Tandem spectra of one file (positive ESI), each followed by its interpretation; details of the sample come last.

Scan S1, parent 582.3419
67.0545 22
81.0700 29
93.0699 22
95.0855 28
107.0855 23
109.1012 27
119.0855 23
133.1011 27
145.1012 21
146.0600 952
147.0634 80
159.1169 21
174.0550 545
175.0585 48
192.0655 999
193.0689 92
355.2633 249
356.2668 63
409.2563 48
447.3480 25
Ion C34H48NO7+, likely [M+H]+ of C34H47NO7; structure open. Likely class: Steroids and steroid derivatives. (p = 0.96). RT = 5.0 min.
Peak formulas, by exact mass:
146.0600: C9H8NO+
174.0550: C10H8NO2+
192.0655: C10H10NO3+
355.2633: C24H35O2+
409.2563: C23H37O6+ loss of C11H11NO
Possible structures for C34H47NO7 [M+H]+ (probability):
CC(CCC(=O)O)C1CCC2C3C(O)CC4CC(OC(=O)CC5C(=O)Nc6ccccc65)CCC4(C)C3CC(O)C12C (in silico) (0.17)
none of these (0.83)

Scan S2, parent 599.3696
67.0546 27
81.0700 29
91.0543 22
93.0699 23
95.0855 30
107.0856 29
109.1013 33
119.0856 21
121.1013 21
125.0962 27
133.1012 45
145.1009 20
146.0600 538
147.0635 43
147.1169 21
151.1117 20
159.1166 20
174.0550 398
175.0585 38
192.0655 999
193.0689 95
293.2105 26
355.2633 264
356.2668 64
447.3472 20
Ion C34H51N2O7+, likely [M+NH4]+ of C34H47NO7; structure open. Likely class: Steroids and steroid derivatives. (p = 0.95). RT = 5.0 min.
Peak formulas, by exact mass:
133.1012: C10H13+
146.0600: C9H8NO+
174.0550: C10H8NO2+
192.0655: C10H10NO3+
355.2633: C24H35O2+
Possible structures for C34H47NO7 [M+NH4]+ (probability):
CC(CCC(=O)O)C1CCC2C3C(O)CC4CC(OC(=O)CC5C(=O)Nc6ccccc65)CCC4(C)C3CC(O)C12C (in silico) (0.15)
none of these (0.85)

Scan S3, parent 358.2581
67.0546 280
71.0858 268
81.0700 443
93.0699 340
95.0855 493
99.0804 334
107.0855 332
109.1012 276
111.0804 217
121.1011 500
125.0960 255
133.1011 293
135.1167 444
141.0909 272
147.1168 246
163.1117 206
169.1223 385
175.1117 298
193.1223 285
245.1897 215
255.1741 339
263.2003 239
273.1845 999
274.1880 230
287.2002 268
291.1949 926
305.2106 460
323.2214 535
Ion C19H36NO5+, likely [M+NH4]+ of C19H32O5; structure open. Likely class: Fatty Acyls. (p = 0.96). RT = 5.0 min.
Peak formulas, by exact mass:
67.0546: C5H7+
71.0858: C5H11+
81.0700: C6H9+
93.0699: C7H9+
95.0855: C7H11+
99.0804: C6H11O+
107.0855: C8H11+
109.1012: C8H13+
111.0804: C7H11O+
121.1011: C9H13+
125.0960: C8H13O+
133.1011: C10H13+
135.1167: C10H15+
141.0909: C8H13O2+
147.1168: C11H15+
163.1117: C11H15O+ loss of C8H21NO4
169.1223: C10H17O2+ loss of C9H19NO3
175.1117: C12H15O+ loss of C7H21NO4
193.1223: C12H17O2+ loss of C7H19NO3
245.1897: C17H25O+ loss of C2H11NO4
255.1741: C18H23O+ loss of CH13NO4
263.2003: C17H27O2+ loss of C2H9NO3
273.1845: C18H25O2+ loss of CH11NO3
287.2002: C19H27O2+ loss of H9NO3
291.1949: C18H27O3+ loss of CH9NO2
305.2106: C19H29O3+ loss of 2 H2O + NH3
323.2214: C19H31O4+ loss of H2O + NH3

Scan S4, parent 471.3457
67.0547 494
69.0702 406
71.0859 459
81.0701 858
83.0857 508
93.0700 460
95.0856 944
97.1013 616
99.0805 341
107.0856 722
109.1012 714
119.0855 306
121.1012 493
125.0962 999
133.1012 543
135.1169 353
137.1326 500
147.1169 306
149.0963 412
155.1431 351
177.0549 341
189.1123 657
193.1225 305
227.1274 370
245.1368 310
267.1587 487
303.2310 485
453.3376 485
Composition C30H47O4+; not identified further. (p = 0.99). RT = 5.0 min.
Peak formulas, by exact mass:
67.0547: C5H7+
69.0702: C5H9+
71.0859: C5H11+
81.0701: C6H9+
83.0857: C6H11+
93.0700: C7H9+
95.0856: C7H11+
97.1013: C7H13+
99.0805: C6H11O+
107.0856: C8H11+
109.1012: C8H13+
119.0855: C9H11+
121.1012: C9H13+
125.0962: C8H13O+
133.1012: C10H13+
135.1169: C10H15+
137.1326: C10H17+
147.1169: C11H15+
149.0963: C10H13O+
155.1431: C10H19O+
177.0549: C10H9O3+
189.1123: C9H17O4+
193.1225: C12H17O2+
227.1274: C12H19O4+
267.1587: C15H23O4+
303.2310: C20H31O2+ loss of C10H16O2
453.3376: C30H45O3+ loss of H2O

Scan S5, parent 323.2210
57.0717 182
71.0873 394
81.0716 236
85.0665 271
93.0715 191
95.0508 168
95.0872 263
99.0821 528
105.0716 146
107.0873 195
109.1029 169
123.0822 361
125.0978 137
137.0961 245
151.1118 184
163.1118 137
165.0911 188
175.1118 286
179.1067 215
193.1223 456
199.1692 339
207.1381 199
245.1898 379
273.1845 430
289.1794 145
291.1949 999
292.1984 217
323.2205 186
Composition C19H31O4+; not identified further. (p = 1.00). RT = 5.1 min.
Peak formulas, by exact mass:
137.0961: C9H13O+ loss of C10H18O3
151.1118: C10H15O+ loss of C9H16O3
163.1118: C11H15O+ loss of C8H16O3
165.0911: C10H13O2+ loss of C9H18O2
175.1118: C12H15O+ loss of C7H16O3
179.1067: C11H15O2+ loss of C8H16O2
193.1223: C12H17O2+ loss of C7H14O2
199.1692: C12H23O2+ loss of C7H8O2
207.1381: C13H19O2+ loss of C6H12O2
245.1898: C17H25O+ loss of C2H6O3
273.1845: C18H25O2+ loss of CH6O2
289.1794: C18H25O3+ loss of CH6O
291.1949: C18H27O3+ loss of CH4O
323.2205: precursor

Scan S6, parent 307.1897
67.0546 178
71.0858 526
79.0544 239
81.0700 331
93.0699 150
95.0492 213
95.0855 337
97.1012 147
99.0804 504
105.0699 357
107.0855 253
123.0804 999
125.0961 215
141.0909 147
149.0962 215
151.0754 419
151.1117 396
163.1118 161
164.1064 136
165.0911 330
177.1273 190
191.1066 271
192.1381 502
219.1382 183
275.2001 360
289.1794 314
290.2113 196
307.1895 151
Composition C18H27O4+; not identified further. Possibly formed in the source. (p = 0.90). RT = 5.1 min.
Peak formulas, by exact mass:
67.0546: C5H7+
71.0858: C5H11+
79.0544: C6H7+
81.0700: C6H9+
93.0699: C7H9+
95.0492: C6H7O+
95.0855: C7H11+
97.1012: C7H13+
99.0804: C6H11O+
105.0699: C8H9+
107.0855: C8H11+
123.0804: C8H11O+ loss of C10H16O3
125.0961: C8H13O+ loss of C10H14O3
141.0909: C8H13O2+ loss of C10H14O2
149.0962: C10H13O+ loss of C8H14O3
151.0754: C9H11O2+ loss of C9H16O2
151.1117: C10H15O+ loss of C8H12O3
163.1118: C11H15O+ loss of C7H12O3
165.0911: C10H13O2+ loss of C8H14O2
177.1273: C12H17O+ loss of C6H10O3
191.1066: C12H15O2+ loss of C6H12O2
219.1382: C14H19O2+ loss of C4H8O2
289.1794: C18H25O3+ loss of H2O
307.1895: precursor

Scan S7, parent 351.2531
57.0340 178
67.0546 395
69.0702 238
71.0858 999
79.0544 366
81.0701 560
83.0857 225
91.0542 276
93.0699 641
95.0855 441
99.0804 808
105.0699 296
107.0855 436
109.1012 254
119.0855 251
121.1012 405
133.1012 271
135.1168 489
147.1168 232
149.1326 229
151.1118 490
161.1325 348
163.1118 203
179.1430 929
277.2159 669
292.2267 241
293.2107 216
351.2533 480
Composition C21H35O4+; not identified further. (p = 1.00). RT = 5.1 min.
Peak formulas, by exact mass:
57.0340: C3H5O+
67.0546: C5H7+
69.0702: C5H9+
71.0858: C5H11+
79.0544: C6H7+
81.0701: C6H9+
83.0857: C6H11+
91.0542: C7H7+
93.0699: C7H9+
95.0855: C7H11+
99.0804: C6H11O+
105.0699: C8H9+
107.0855: C8H11+
109.1012: C8H13+
119.0855: C9H11+
121.1012: C9H13+
133.1012: C10H13+
135.1168: C10H15+
147.1168: C11H15+
149.1326: C11H17+
151.1118: C10H15O+
161.1325: C12H17+ loss of C9H18O4
163.1118: C11H15O+ loss of C10H20O3
179.1430: C12H19O+ loss of C9H16O3
277.2159: C18H29O2+ loss of C3H6O2
293.2107: C18H29O3+ loss of C3H6O
351.2533: precursor

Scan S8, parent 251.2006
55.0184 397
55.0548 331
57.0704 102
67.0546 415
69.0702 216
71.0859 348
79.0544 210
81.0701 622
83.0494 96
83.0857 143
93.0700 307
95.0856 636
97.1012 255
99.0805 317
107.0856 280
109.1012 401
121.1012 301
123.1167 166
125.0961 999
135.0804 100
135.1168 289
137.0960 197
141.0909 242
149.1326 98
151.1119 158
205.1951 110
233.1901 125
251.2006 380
Composition C16H27O2+; not identified further. (p = 1.00). RT = 5.1 min.
Peak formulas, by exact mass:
55.0184: C3H3O+ loss of C13H24O
55.0548: C4H7+ loss of C12H20O2
57.0704: C4H9+ loss of C12H18O2
67.0546: C5H7+ loss of C11H20O2
69.0702: C5H9+ loss of C11H18O2
71.0859: C5H11+ loss of C11H16O2
79.0544: C6H7+ loss of C10H20O2
81.0701: C6H9+ loss of C10H18O2
83.0494: C5H7O+ loss of C11H20O
83.0857: C6H11+ loss of C10H16O2
93.0700: C7H9+ loss of C9H18O2
95.0856: C7H11+ loss of C9H16O2
97.1012: C7H13+ loss of C9H14O2
99.0805: C6H11O+ loss of C10H16O
107.0856: C8H11+ loss of C8H16O2
109.1012: C8H13+ loss of C8H14O2
121.1012: C9H13+ loss of C7H14O2
123.1167: C9H15+ loss of C7H12O2
125.0961: C8H13O+ loss of C8H14O
135.0804: C9H11O+ loss of C7H16O
135.1168: C10H15+ loss of C6H12O2
137.0960: C9H13O+ loss of C7H14O
141.0909: C8H13O2+ loss of C8H14
149.1326: C11H17+ loss of C5H10O2
151.1119: C10H15O+ loss of C6H12O
205.1951: C15H25+ loss of CH2O2
233.1901: C16H25O+ loss of H2O
251.2006: precursor

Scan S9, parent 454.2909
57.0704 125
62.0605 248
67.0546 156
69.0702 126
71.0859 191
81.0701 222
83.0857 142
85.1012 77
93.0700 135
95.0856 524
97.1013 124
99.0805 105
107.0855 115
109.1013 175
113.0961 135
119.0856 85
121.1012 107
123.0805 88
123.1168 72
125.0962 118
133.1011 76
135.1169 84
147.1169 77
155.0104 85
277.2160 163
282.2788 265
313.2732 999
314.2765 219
Lipid: LPE 16:0 (C21H44NO7P, [M+H]+). The spectrum gives chain length, not branching or attachment site. RT = 5.1 min.
Peak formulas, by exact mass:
57.0704: C4H9+
62.0605: C2H8NO+
67.0546: C5H7+
69.0702: C5H9+
71.0859: C5H11+
81.0701: C6H9+
83.0857: C6H11+
85.1012: C6H13+
93.0700: C7H9+
95.0856: C7H11+
97.1013: C7H13+
99.0805: C6H11O+
107.0855: C8H11+
109.1013: C8H13+
113.0961: C7H13O+
119.0856: C9H11+
121.1012: C9H13+
123.0805: C8H11O+
123.1168: C9H15+
125.0962: C8H13O+
133.1011: C10H13+
135.1169: C10H15+
147.1169: C11H15+
155.0104: C3H8O5P+
277.2160: C18H29O2+ loss of C3H16NO5P
282.2788: C18H36NO+ loss of C3H9O6P
313.2732: C19H37O3+ loss of C2H8NO4P

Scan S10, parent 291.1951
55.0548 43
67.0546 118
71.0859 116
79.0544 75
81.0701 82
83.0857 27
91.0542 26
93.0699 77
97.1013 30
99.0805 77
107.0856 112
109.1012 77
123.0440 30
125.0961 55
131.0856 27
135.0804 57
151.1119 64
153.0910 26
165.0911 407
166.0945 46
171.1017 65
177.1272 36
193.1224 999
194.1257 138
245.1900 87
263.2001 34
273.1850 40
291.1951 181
Composition C18H27O3+; not identified further. (p = 0.99). RT = 5.1 min.
Peak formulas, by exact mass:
55.0548: C4H7+
67.0546: C5H7+
71.0859: C5H11+
79.0544: C6H7+
81.0701: C6H9+
93.0699: C7H9+ loss of C11H18O3
99.0805: C6H11O+ loss of C12H16O2
107.0856: C8H11+ loss of C10H16O3
109.1012: C8H13+ loss of C10H14O3
125.0961: C8H13O+ loss of C10H14O2
135.0804: C9H11O+ loss of C9H16O2
151.1119: C10H15O+ loss of C8H12O2
165.0911: C10H13O2+ loss of C8H14O
171.1017: C9H15O3+ loss of C9H12
193.1224: C12H17O2+ loss of C6H10O
245.1900: C17H25O+ loss of CH2O2
273.1850: C18H25O2+ loss of H2O
291.1951: precursor

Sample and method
Source: Mus musculus
Instrument: Q Exactive
Study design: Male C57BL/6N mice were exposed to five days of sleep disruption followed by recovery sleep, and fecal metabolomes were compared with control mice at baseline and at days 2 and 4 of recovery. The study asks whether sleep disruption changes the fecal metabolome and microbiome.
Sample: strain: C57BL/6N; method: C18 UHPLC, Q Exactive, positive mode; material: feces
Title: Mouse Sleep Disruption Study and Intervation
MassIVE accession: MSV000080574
